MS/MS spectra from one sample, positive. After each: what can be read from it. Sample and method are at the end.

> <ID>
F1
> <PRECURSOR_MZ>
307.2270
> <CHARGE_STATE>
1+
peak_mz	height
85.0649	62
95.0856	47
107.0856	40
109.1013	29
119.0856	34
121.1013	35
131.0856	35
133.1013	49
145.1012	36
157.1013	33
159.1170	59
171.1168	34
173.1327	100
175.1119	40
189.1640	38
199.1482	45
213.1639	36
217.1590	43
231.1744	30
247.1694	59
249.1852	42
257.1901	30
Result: Ion formula C19H31O3+; adduct and structure open. RT = 601 s.
Annotated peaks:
- 257.1901: C18H25O+ (CH6O2 lost)
- 249.1852: C16H25O2+ (C3H6O lost)
- 247.1694: C16H23O2+ (C3H8O lost)
- 231.1744: C16H23O+ (C3H8O2 lost)
- 217.1590: C15H21O+ (C4H10O2 lost)
- 213.1639: C16H21+ (C3H10O3 lost)
- 189.1640: C14H21+
- 175.1119: C12H15O+
- 173.1327: C13H17+
- 159.1170: C12H15+
- 157.1013: C12H13+
- 145.1012: C11H13+
- 133.1013: C10H13+
- 131.0856: C10H11+
- 119.0856: C9H11+
- 109.1013: C8H13+
- 107.0856: C8H11+
- 95.0856: C7H11+
- 85.0649: C5H9O+
Ranked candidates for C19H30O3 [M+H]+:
- C=C1CCC2C(C)(C(=O)OC)CCCC2(C)C1CCC(C)=O 0.04
- Oxandrolone, CC12COC(=O)CC1CCC1C2CCC2(C)C1CCC2(C)O 0.04
- C=C1CCC2C3(C)COC(C)(C)OC3CCC2(C)C1CC=O 0.03
- C=C1CCC2C(C)(C(=O)OC)CCCC2(C)C1CC=COC 0.03
- something else 0.86

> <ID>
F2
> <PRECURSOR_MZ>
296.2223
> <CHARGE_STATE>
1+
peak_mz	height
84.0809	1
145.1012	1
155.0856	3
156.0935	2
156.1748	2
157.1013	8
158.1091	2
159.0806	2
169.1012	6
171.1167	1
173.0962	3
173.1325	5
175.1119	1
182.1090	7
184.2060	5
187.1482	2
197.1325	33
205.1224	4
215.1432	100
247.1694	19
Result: Likely formula C17H26O3 ([M+NH4]+, ion C17H30NO3+). RT = 598 s.
Annotated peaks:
- 247.1694: C16H23O2+ (CH7NO lost)
- 215.1432: C15H19O+ (C2H11NO2 lost)
- 197.1325: C15H17+ (C2H13NO3 lost)
- 184.2060: C12H26N+
- 157.1013: C12H13+

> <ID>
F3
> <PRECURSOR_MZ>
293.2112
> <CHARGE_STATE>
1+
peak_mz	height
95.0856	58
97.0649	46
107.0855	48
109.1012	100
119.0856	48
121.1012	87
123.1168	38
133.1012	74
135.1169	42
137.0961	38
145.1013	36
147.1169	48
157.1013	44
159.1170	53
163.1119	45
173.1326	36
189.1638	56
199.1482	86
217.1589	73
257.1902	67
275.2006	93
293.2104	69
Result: Likely formula C18H28O3 ([M+H]+, ion C18H29O3+). RT = 598 s.
Annotated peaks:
- 293.2104: precursor
- 275.2006: C18H27O2+ (H2O lost)
- 257.1902: C18H25O+ (2 H2O lost)
- 217.1589: C15H21O+ (C3H8O2 lost)
- 199.1482: C15H19+ (C3H10O3 lost)
- 189.1638: C14H21+
- 173.1326: C13H17+
- 163.1119: C11H15O+
- 159.1170: C12H15+
- 157.1013: C12H13+
- 147.1169: C11H15+
- 145.1013: C11H13+
- 137.0961: C9H13O+
- 135.1169: C10H15+
- 133.1012: C10H13+
- 123.1168: C9H15+
- 119.0856: C9H11+
- 109.1012: C8H13+
- 107.0855: C8H11+
- 97.0649: C6H9O+
- 95.0856: C7H11+

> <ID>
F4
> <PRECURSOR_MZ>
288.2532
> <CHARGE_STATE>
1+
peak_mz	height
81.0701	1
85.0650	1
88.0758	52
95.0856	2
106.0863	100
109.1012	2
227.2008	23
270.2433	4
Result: Lauryl diethanolamide, CCCCCCCCCCCC(=O)N(CCO)CCO or a close isomer (C16H33NO3, [M+H]+). RT = 588 s.
Annotated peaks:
- 270.2433: C16H32NO2+ (H2O lost)
- 227.2008: C14H27O2+ (C2H7NO lost)
- 106.0863: C4H12NO2+
- 88.0758: C4H10NO+
Ranked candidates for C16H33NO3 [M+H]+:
- Lauryl diethanolamide, CCCCCCCCCCCC(=O)N(CCO)CCO 0.10
- something else 0.90

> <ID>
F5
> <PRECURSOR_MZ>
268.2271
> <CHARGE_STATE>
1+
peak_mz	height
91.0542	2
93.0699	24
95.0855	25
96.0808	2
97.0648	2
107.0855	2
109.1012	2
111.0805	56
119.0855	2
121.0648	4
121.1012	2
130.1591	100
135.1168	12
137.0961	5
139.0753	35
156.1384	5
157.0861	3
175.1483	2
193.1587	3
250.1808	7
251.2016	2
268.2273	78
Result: Ion formula C16H30NO2+; adduct and structure open. RT = 589 s.
Annotated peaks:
- 268.2273: precursor
- 156.1384: C9H18NO+
- 139.0753: C8H11O2+
- 137.0961: C9H13O+
- 135.1168: C10H15+
- 130.1591: C8H20N+
- 111.0805: C7H11O+
- 95.0855: C7H11+
- 93.0699: C7H9+

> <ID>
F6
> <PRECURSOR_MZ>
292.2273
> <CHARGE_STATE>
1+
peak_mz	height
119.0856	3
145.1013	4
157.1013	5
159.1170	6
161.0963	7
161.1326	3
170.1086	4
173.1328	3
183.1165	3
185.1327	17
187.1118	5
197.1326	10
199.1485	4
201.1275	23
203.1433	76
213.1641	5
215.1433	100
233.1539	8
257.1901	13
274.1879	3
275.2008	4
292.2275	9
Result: Likely formula C18H26O2 ([M+NH4]+, ion C18H30NO2+). RT = 595 s.
Annotated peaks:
- 292.2275: precursor
- 275.2008: C18H27O2+ (NH3 lost)
- 257.1901: C18H25O+ (H2O + NH3 lost)
- 233.1539: C15H21O2+ (C3H9N lost)
- 215.1433: C15H19O+ (C3H11NO lost)
- 213.1641: C16H21+ (C2H9NO2 lost)
- 203.1433: C14H19O+ (C4H11NO lost)
- 199.1485: C15H19+ (C3H11NO2 lost)
- 197.1326: C15H17+ (C3H13NO2 lost)
- 161.0963: C11H13O+
- 159.1170: C12H15+
- 157.1013: C12H13+
- 145.1013: C11H13+

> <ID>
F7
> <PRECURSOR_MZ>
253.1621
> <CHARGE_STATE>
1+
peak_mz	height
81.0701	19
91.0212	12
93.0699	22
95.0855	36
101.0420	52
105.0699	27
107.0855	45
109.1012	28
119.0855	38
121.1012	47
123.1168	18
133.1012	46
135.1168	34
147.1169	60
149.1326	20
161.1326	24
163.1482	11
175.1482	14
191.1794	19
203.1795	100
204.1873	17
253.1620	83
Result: Best ion formula, uncertain: C15H25OS+. RT = 588 s.
Annotated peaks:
- 253.1620: precursor
- 204.1873: C15H24+•
- 203.1795: C15H23+ (H2OS lost)
- 191.1794: C14H23+ (CH2OS lost)
- 175.1482: C13H19+ (C2H6OS lost)
- 163.1482: C12H19+ (C3H6OS lost)
- 161.1326: C12H17+ (C3H8OS lost)
- 149.1326: C11H17+
- 147.1169: C11H15+
- 135.1168: C10H15+
- 133.1012: C10H13+
- 123.1168: C9H15+
- 119.0855: C9H11+
- 109.1012: C8H13+
- 107.0855: C8H11+
- 105.0699: C8H9+
- 101.0420: C5H9S+
- 95.0855: C7H11+
- 93.0699: C7H9+
- 91.0212: C3H7OS+
- 81.0701: C6H9+

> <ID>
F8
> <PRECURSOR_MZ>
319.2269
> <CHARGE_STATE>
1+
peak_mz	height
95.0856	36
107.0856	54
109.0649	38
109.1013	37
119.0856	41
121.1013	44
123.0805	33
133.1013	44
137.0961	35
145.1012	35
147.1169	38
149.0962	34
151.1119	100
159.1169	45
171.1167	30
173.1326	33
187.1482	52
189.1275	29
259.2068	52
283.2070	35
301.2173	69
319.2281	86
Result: Ion formula C20H31O3+; adduct and structure open. RT = 590 s.
Annotated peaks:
- 319.2281: precursor
- 301.2173: C20H29O2+ (H2O lost)
- 259.2068: C18H27O+ (C2H4O2 lost)
- 189.1275: C13H17O+
- 187.1482: C14H19+
- 173.1326: C13H17+
- 171.1167: C13H15+
- 159.1169: C12H15+
- 151.1119: C10H15O+
- 149.0962: C10H13O+
- 147.1169: C11H15+
- 145.1012: C11H13+
- 137.0961: C9H13O+
- 133.1013: C10H13+
- 119.0856: C9H11+
- 109.1013: C8H13+
- 109.0649: C7H9O+
- 107.0856: C8H11+
- 95.0856: C7H11+

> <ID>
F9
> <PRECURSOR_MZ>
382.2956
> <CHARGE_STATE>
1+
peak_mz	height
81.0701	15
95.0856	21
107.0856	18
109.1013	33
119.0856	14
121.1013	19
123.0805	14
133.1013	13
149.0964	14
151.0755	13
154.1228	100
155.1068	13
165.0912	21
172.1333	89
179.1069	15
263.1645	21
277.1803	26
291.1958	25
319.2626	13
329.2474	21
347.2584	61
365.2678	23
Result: Ion formula C22H40NO4+; adduct and structure open. RT = 595 s.
Annotated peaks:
- 347.2584: C22H35O3+ (H2O + NH3 lost)
- 329.2474: C22H33O2+ (2 H2O + NH3 lost)
- 319.2626: C21H35O2+ (CH5NO2 lost)
- 179.1069: C11H15O2+
- 172.1333: C9H18NO2+
- 165.0912: C10H13O2+
- 155.1068: C9H15O2+
- 154.1228: C9H16NO+
- 151.0755: C9H11O2+
- 149.0964: C10H13O+
- 133.1013: C10H13+
- 119.0856: C9H11+
- 109.1013: C8H13+
- 107.0856: C8H11+
- 95.0856: C7H11+
- 81.0701: C6H9+

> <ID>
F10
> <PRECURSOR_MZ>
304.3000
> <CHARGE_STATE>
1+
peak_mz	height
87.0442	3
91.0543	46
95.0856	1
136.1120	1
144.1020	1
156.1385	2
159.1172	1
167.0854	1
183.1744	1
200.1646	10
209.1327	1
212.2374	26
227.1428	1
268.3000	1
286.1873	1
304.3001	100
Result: Benzododecinium, CCCCCCCCCCCC[N+](C)(C)Cc1ccccc1 or a close isomer (C21H38N, [M]+). Class: Benzene and substituted derivatives. RT = 599 s.
Annotated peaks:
- 304.3001: precursor
- 212.2374: C14H30N+ (C7H8 lost)
- 91.0543: C7H7+
Ranked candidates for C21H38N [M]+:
- Benzododecinium, CCCCCCCCCCCC[N+](C)(C)Cc1ccccc1 0.95
- something else 0.05

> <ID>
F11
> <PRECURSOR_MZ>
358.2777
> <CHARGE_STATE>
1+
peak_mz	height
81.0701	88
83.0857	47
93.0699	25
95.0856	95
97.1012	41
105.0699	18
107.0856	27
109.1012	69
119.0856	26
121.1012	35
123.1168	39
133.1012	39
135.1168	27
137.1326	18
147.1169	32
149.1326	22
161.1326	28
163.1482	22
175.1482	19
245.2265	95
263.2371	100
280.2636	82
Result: Level 4: C20H39NO2S | [M+H]+. RT = 594 s.
Annotated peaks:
- 280.2636: C18H34NO+ (C2H6OS lost)
- 263.2371: C18H31O+ (C2H9NOS lost)
- 245.2265: C18H29+
- 175.1482: C13H19+
- 163.1482: C12H19+
- 161.1326: C12H17+
- 149.1326: C11H17+
- 147.1169: C11H15+
- 137.1326: C10H17+
- 135.1168: C10H15+
- 133.1012: C10H13+
- 123.1168: C9H15+
- 119.0856: C9H11+
- 109.1012: C8H13+
- 107.0856: C8H11+
- 105.0699: C8H9+
- 97.1012: C7H13+
- 95.0856: C7H11+
- 93.0699: C7H9+
- 83.0857: C6H11+
- 81.0701: C6H9+

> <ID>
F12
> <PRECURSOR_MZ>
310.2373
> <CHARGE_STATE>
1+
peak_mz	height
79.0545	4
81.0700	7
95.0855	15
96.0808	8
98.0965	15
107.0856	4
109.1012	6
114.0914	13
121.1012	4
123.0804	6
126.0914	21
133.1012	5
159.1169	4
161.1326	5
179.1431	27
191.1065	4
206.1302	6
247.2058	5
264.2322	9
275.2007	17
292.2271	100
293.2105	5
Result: Ion formula C18H32NO3+; adduct and structure open. RT = 588 s.
Annotated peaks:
- 293.2105: C18H29O3+ (NH3 lost)
- 292.2271: C18H30NO2+ (H2O lost)
- 275.2007: C18H27O2+ (H2O + NH3 lost)
- 264.2322: C17H30NO+ (CH2O2 lost)
- 247.2058: C17H27O+ (CH5NO2 lost)
- 179.1431: C12H19O+
- 161.1326: C12H17+
- 133.1012: C10H13+
- 126.0914: C7H12NO+
- 114.0914: C6H12NO+
- 109.1012: C8H13+
- 107.0856: C8H11+
- 98.0965: C6H12N+
- 96.0808: C6H10N+
- 95.0855: C7H11+
- 81.0700: C6H9+

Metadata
Source given for the study: environmental samples
Instrument: Q Exactive
Study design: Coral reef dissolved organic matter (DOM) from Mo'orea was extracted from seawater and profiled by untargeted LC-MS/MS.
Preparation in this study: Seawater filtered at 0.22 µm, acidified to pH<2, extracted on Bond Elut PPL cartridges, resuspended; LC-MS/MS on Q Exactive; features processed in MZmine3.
Material: seawater DOM (PPL extract)
Method: Q Exactive LC-MS/MS, PPL extract
Setting: coral reef, Mo'orea
Data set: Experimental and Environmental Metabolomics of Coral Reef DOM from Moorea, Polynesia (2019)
